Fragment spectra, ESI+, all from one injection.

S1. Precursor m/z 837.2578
mass=365.1209, height=100 (C16H22NaO8+)
mass=837.2555, height=35 (precursor)
mass=129.0525, height=25 (C4H10NaO3+)
mass=347.1092, height=22 (C16H20NaO7+)
mass=601.1832, height=11
mass=277.0684, height=9 (C12H14NaO6+)
mass=540.2016, height=8
mass=506.4616, height=7
mass=375.2102, height=7 (C29H27+)
mass=193.0508, height=7
mass=529.6024, height=6
mass=503.1556, height=6 (C25H27O11+)
ID: Likely formula C40H46O18 ([M+Na]+, ion C40H46NaO18+). It comes off at 302 s.
Structure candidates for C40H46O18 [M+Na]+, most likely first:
- O=C(OCCOCCO)c1ccccc1C(=O)OCCOCCOC(=O)c1ccccc1C(=O)OCCOCCOC(=O)c1ccccc1C(=O)OCCOCCO (in silico), p=0.14
- COCC(O)COC(=O)c1ccccc1C(=O)OCCOCCOC(=O)c1ccccc1C(=O)OCCOCCOC(=O)c1ccccc1C(=O)OCC(O)COC (in silico), p=0.04
- not listed, p=0.82

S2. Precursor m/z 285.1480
mass=107.0492, height=100 (C7H7O+)
mass=133.0650, height=36 (C9H9O+)
mass=159.0803, height=15 (C11H11O+)
mass=147.0808, height=12 (C10H11O+)
mass=121.0649, height=6 (C8H9O+)
mass=267.1370, height=4 (C18H19O2+)
mass=59.9396, height=3
mass=79.1112, height=3
mass=51.9910, height=3
ID: The ion is C18H21O3+. It comes off at 319 s.
Structure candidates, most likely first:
- Enterodiol, OCC(Cc1cccc(O)c1)C(CO)Cc1cccc(O)c1 as [M+H-H2O]+, p=0.32
- Oc1cccc(CC2COCC2Cc2cccc(O)c2)c1 as [M+H]+, p=0.21
- not listed, p=0.47

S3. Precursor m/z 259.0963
mass=259.0963, height=100 (precursor)
mass=227.0708, height=12 (C14H11O3+)
mass=229.0490, height=12 (C13H9O4+)
mass=244.0735, height=4 (C14H12O4+•)
mass=213.0547, height=3 (C13H9O3+)
mass=228.0765, height=1
ID: The ion is C15H15O4+. It comes off at 328 s.

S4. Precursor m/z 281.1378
mass=133.0646, height=100 (C9H9O+)
mass=135.0805, height=97 (C9H11O+)
mass=107.0855, height=56 (C8H11+)
mass=69.0337, height=45 (C4H5O+)
mass=263.1065, height=27
mass=85.0286, height=19 (C4H5O2+)
mass=83.0493, height=18 (C5H7O+)
mass=129.0547, height=18 (C6H9O3+)
mass=57.0339, height=17 (C3H5O+)
mass=193.0494, height=16 (C10H9O4+)
mass=107.0493, height=10 (C7H7O+)
mass=61.0289, height=9 (C2H5O2+)
mass=82.9451, height=9
mass=91.0389, height=8 (C3H7O3+)
mass=149.0597, height=7 (C9H9O2+)
mass=111.0443, height=6 (C6H7O2+)
mass=119.0854, height=6 (C9H11+)
mass=149.0242, height=5 (C8H5O3+)
mass=147.0655, height=5 (C6H11O4+)
mass=134.0677, height=5
mass=202.9416, height=5
mass=81.0334, height=5 (C5H5O+)
mass=90.0624, height=4
mass=117.9517, height=4
mass=55.0545, height=4
ID: The ion is C15H21O5+. It comes off at 334 s.

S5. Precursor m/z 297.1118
mass=107.0493, height=100 (C7H7O+)
mass=250.9389, height=58
mass=232.9285, height=53
mass=157.0651, height=49 (C11H9O+)
mass=279.1012, height=42 (C18H15O3+)
mass=297.1123, height=39 (precursor)
mass=251.1062, height=33 (C17H15O2+)
mass=261.0916, height=22 (C18H13O2+)
mass=203.0701, height=20 (C12H11O3+)
mass=147.0444, height=18 (C9H7O2+)
mass=84.9598, height=13
mass=176.9395, height=9
mass=185.0595, height=7 (C12H9O2+)
mass=233.0972, height=7
mass=131.0492, height=7 (C9H7O+)
mass=175.0748, height=6 (C11H11O2+)
mass=121.0283, height=5 (C7H5O2+)
mass=204.9328, height=5
mass=159.0802, height=5 (C11H11O+)
mass=236.0827, height=5
mass=222.9447, height=4
mass=80.9477, height=4
mass=145.0650, height=4
mass=194.9485, height=4
mass=133.0648, height=3
mass=147.0813, height=3
mass=173.0599, height=3
mass=257.2724, height=3
mass=135.0443, height=3
mass=55.0187, height=3
ID: Likely formula C18H16O4 ([M+H]+, ion C18H17O4+). It comes off at 343 s.

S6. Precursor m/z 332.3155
mass=332.3149, height=100 (precursor)
mass=122.0810, height=67 (C4H12NO3+)
mass=74.0605, height=32 (C3H8NO+)
mass=56.0499, height=17 (C3H6N+)
mass=71.0857, height=9 (C5H11+)
mass=58.0656, height=9 (C3H8N+)
mass=57.0704, height=8 (C4H9+)
mass=85.1014, height=7 (C6H13+)
mass=86.0600, height=5 (C4H8NO+)
mass=91.0544, height=4 (C7H7+)
ID: The ion is C19H42NO3+. Class: Organonitrogen compounds. It comes off at 354 s.

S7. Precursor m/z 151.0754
mass=151.0754, height=100 (precursor)
mass=105.0698, height=98 (C8H9+)
mass=133.0648, height=54 (C9H9O+)
mass=87.0042, height=13
mass=128.0193, height=12
mass=88.0040, height=11
mass=97.0096, height=11
mass=95.0855, height=6 (C7H11+)
mass=123.0803, height=6 (C8H11O+)
mass=103.0545, height=4
mass=100.0247, height=3
mass=96.0093, height=3
mass=105.0032, height=3
mass=118.0343, height=3
mass=106.0727, height=3
mass=134.0705, height=2
ID: Likely formula C9H10O2 ([M+H]+, ion C9H11O2+). It comes off at 366 s.
Structure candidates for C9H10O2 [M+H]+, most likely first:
- Hydrocinnamic acid, O=C(O)CCc1ccccc1, p=0.30
- CC(=O)c1cc(C)ccc1O, p=0.05
- not listed, p=0.65

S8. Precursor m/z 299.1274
mass=133.0648, height=100 (C9H9O+)
mass=107.0494, height=87 (C7H7O+)
mass=282.2796, height=15
mass=263.1068, height=13 (C18H15O2+)
mass=281.1160, height=9
mass=159.0806, height=9 (C11H11O+)
ID: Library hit: Enterolactone; C18H18O4; [M+H]+; O=C1OCC(Cc2cccc(O)c2)C1Cc1cccc(O)c1. Regioisomers cannot be ruled out by MS2. Belongs to Lignans, neolignans and related compounds > Furanoid lignans. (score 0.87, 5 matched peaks). It comes off at 374 s.

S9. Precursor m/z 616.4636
mass=89.0598, height=100 (C4H9O2+)
mass=133.0860, height=55 (C6H13O3+)
mass=85.1014, height=17 (C6H13+)
mass=71.0858, height=16 (C5H11+)
mass=177.1124, height=14 (C8H17O4+)
mass=57.0704, height=7 (C4H9+)
mass=553.9399, height=4
mass=376.3142, height=4
mass=148.8083, height=4
mass=98.0578, height=4
mass=98.9305, height=3
mass=58.0392, height=3
ID: Likely formula C30H62O11 ([M+NH4]+, ion C30H66NO11+). Class: Organooxygen compounds. It comes off at 377 s.
Structure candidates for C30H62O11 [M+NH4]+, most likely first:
- CCCCCCCCCCOCCOCCOCCOCCOCCOCCOCCOCCOCCOCCO, p=0.46
- not listed, p=0.54

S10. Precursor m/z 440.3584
mass=89.0598, height=100 (C4H9O2+)
mass=133.0860, height=53 (C6H13O3+)
mass=283.1752, height=30 (C12H27O7+)
mass=85.1013, height=18 (C6H13+)
mass=177.1125, height=17 (C8H17O4+)
mass=71.0858, height=14 (C5H11+)
mass=57.0704, height=14 (C4H9+)
mass=423.3299, height=4
mass=311.1188, height=3
mass=87.0440, height=3
mass=73.0646, height=2
ID: Likely formula C22H46O7 ([M+NH4]+, ion C22H50NO7+). Class: Organooxygen compounds. It comes off at 377 s.
Structure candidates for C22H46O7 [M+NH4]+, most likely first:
- CCCCCCCCCCOCCOCCOCCOCCOCCOCCO, p=0.45
- CC(C)CCCCCCCOCCOCCOCCOCCOCCOCCO, p=0.06
- not listed, p=0.49

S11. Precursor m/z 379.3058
mass=89.0598, height=100 (C4H9O2+)
mass=133.0859, height=58 (C6H13O3+)
mass=71.0859, height=26 (C5H11+)
mass=57.0704, height=13 (C4H9+)
mass=85.1014, height=11 (C6H13+)
mass=239.1491, height=11 (C10H23O6+)
mass=323.6844, height=9
mass=245.1984, height=7
mass=177.1109, height=7
mass=51.0194, height=5
ID: The ion is C20H43O6+. Class: Organooxygen compounds. It comes off at 378 s.

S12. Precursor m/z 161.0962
mass=161.0962, height=100 (precursor)
mass=133.1015, height=20 (C10H13+)
mass=105.0700, height=18 (C8H9+)
mass=111.9682, height=17
mass=129.9787, height=7
mass=133.0647, height=7 (C9H9O+)
mass=84.9599, height=3
mass=146.0716, height=3
mass=119.9572, height=3
mass=57.9754, height=2
mass=77.0506, height=2
mass=53.9904, height=2
ID: The ion is C11H13O+. It comes off at 385 s.

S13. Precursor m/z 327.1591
mass=327.1592, height=100 (precursor)
mass=271.0962, height=47 (C16H15O4+)
mass=239.0700, height=35 (C15H11O3+)
mass=285.1117, height=26 (C17H17O4+)
mass=297.1121, height=17 (C18H17O4+)
mass=259.0966, height=15 (C15H15O4+)
mass=203.0341, height=7 (C11H7O4+)
mass=253.0861, height=6 (C16H13O3+)
mass=286.1147, height=5
mass=272.0992, height=4
mass=69.0701, height=4 (C5H9+)
mass=310.3101, height=2
mass=95.0161, height=2
mass=217.0499, height=2 (C12H9O4+)
mass=183.0803, height=2 (C13H11O+)
mass=240.0758, height=2
mass=298.1152, height=2
mass=229.0500, height=2 (C13H9O4+)
mass=296.1384, height=2
mass=211.0747, height=2
mass=185.0607, height=2
mass=244.7319, height=2
mass=80.9479, height=2
mass=266.2864, height=1
mass=269.0823, height=1
mass=265.7548, height=1
mass=140.8298, height=1
mass=137.8731, height=1
mass=280.9970, height=1
ID: Likely formula C20H22O4 ([M+H]+, ion C20H23O4+). Class: Coumarins and derivatives. It comes off at 413 s.
Structure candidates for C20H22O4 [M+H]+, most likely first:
- Dentatin, C=CC(C)(C)c1c2c(c(OC)c3ccc(=O)oc13)C=CC(C)(C)O2, p=0.40
- C=CC(C)(C)c1c(OC)c2c(c3ccc(=O)oc13)OC(C)(C)C=C2, p=0.24
- not listed, p=0.36

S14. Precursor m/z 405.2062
mass=227.1067, height=100 (C15H15O2+)
mass=107.0494, height=46 (C7H7O+)
mass=387.1968, height=31 (C26H27O3+)
mass=133.0650, height=23 (C9H9O+)
mass=279.1377, height=18 (C19H19O2+)
mass=253.1216, height=17 (C17H17O2+)
mass=199.0757, height=8 (C13H11O2+)
mass=267.1386, height=7 (C18H19O2+)
mass=80.9481, height=6
mass=159.0807, height=6 (C11H11O+)
mass=228.1107, height=6
mass=173.0964, height=5 (C12H13O+)
mass=314.7666, height=4
mass=302.7092, height=4
mass=53.9427, height=3
mass=61.9201, height=3
ID: The ion is best explained as C26H29O4+. It comes off at 417 s.

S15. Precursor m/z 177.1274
mass=177.1275, height=100 (precursor)
mass=149.0965, height=85 (C10H13O+)
mass=153.9372, height=66
mass=135.0808, height=56 (C9H11O+)
mass=88.0216, height=50
mass=119.0492, height=38 (C8H7O+)
mass=91.0545, height=37 (C7H7+)
mass=119.0854, height=25 (C9H11+)
mass=171.9475, height=16
mass=121.1011, height=14 (C9H13+)
mass=121.0643, height=13 (C8H9O+)
mass=137.0969, height=12 (C9H13O+)
mass=58.0657, height=11
mass=154.9741, height=10
mass=107.0856, height=10 (C8H11+)
mass=153.9811, height=10
mass=159.1176, height=9 (C12H15+)
mass=94.9001, height=8
mass=135.9272, height=8
mass=107.9038, height=8
mass=106.9468, height=7
mass=109.8950, height=6
ID: The ion is C12H17O+. It comes off at 438 s.

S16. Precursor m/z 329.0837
mass=271.0786, height=100 (C16H15O2S+)
mass=329.0842, height=78 (precursor)
mass=220.0733, height=63 (C12H12O4+•)
mass=123.0263, height=47 (C7H7S+)
mass=239.0527, height=36 (C15H11OS+)
mass=191.0701, height=32 (C11H11O3+)
mass=219.0656, height=25 (C12H11O4+)
mass=161.0601, height=23 (C10H9O2+)
mass=137.0599, height=22 (C8H9O2+)
mass=211.0579, height=20 (C14H11S+)
mass=131.0493, height=19 (C9H7O+)
mass=178.0626, height=16 (C10H10O3+•)
mass=147.0263, height=15 (C9H7S+)
mass=245.0626, height=15 (C14H13O2S+)
mass=162.0677, height=12 (C10H10O2+•)
mass=272.0811, height=11
mass=163.0758, height=11 (C10H11O2+)
mass=190.0623, height=10
mass=193.0320, height=9 (C10H9O2S+)
mass=283.0791, height=8 (C17H15O2S+)
mass=238.0985, height=8
mass=192.0759, height=8
mass=167.0158, height=7 (C8H7O2S+)
mass=164.0829, height=7
mass=91.0543, height=6 (C7H7+)
mass=144.0567, height=6
mass=159.0437, height=6 (C10H7O2+)
mass=269.0629, height=5 (C16H13O2S+)
mass=205.0322, height=5 (C11H9O2S+)
mass=221.0758, height=3
mass=171.0138, height=3
mass=177.0543, height=3
mass=175.0751, height=3
mass=221.0420, height=3
mass=147.0436, height=3
mass=187.0383, height=2
ID: The ion is best explained as C18H17O4S+. It comes off at 440 s.

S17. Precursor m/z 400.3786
mass=311.2933, height=100 (C20H39O2+)
mass=400.3789, height=22 (precursor)
mass=187.8580, height=7
mass=301.7869, height=7
mass=395.2358, height=6
mass=100.0213, height=5
mass=187.8765, height=5
mass=96.0655, height=5
mass=78.9618, height=5
ID: The ion is C24H50NO3+. It comes off at 454 s.

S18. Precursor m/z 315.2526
mass=203.1277, height=100 (C10H19O4+)
mass=139.1117, height=88 (C9H15O+)
mass=121.1011, height=56 (C9H13+)
mass=259.1906, height=22 (C14H27O4+)
mass=81.0701, height=20 (C6H9+)
mass=157.1223, height=14 (C9H17O2+)
mass=149.0960, height=13 (C10H13O+)
mass=97.1012, height=12 (C7H13+)
mass=69.0702, height=12 (C5H9+)
mass=185.1170, height=12 (C10H17O3+)
mass=95.0857, height=6 (C7H11+)
mass=111.1165, height=6 (C8H15+)
mass=97.0645, height=4 (C6H9O+)
mass=167.1069, height=4 (C10H15O2+)
mass=93.0699, height=4 (C7H9+)
mass=107.0850, height=4 (C8H11+)
mass=131.0857, height=3 (C10H11+)
mass=229.7817, height=3
mass=83.9498, height=3
mass=99.0803, height=3 (C6H11O+)
mass=215.2309, height=3
mass=57.0703, height=2 (C4H9+)
ID: Level 2: Dibutyl sebacate | C18H34O4 | [M+H]+ | CCCCOC(=O)CCCCCCCCC(=O)OCCCC. Belongs to Fatty Acyls. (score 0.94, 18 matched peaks). It comes off at 475 s.

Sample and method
Mass spectrometer: Q Exactive
Run type: standard
Method: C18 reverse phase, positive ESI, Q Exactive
Title: ONR Primary Bile acids
Accession: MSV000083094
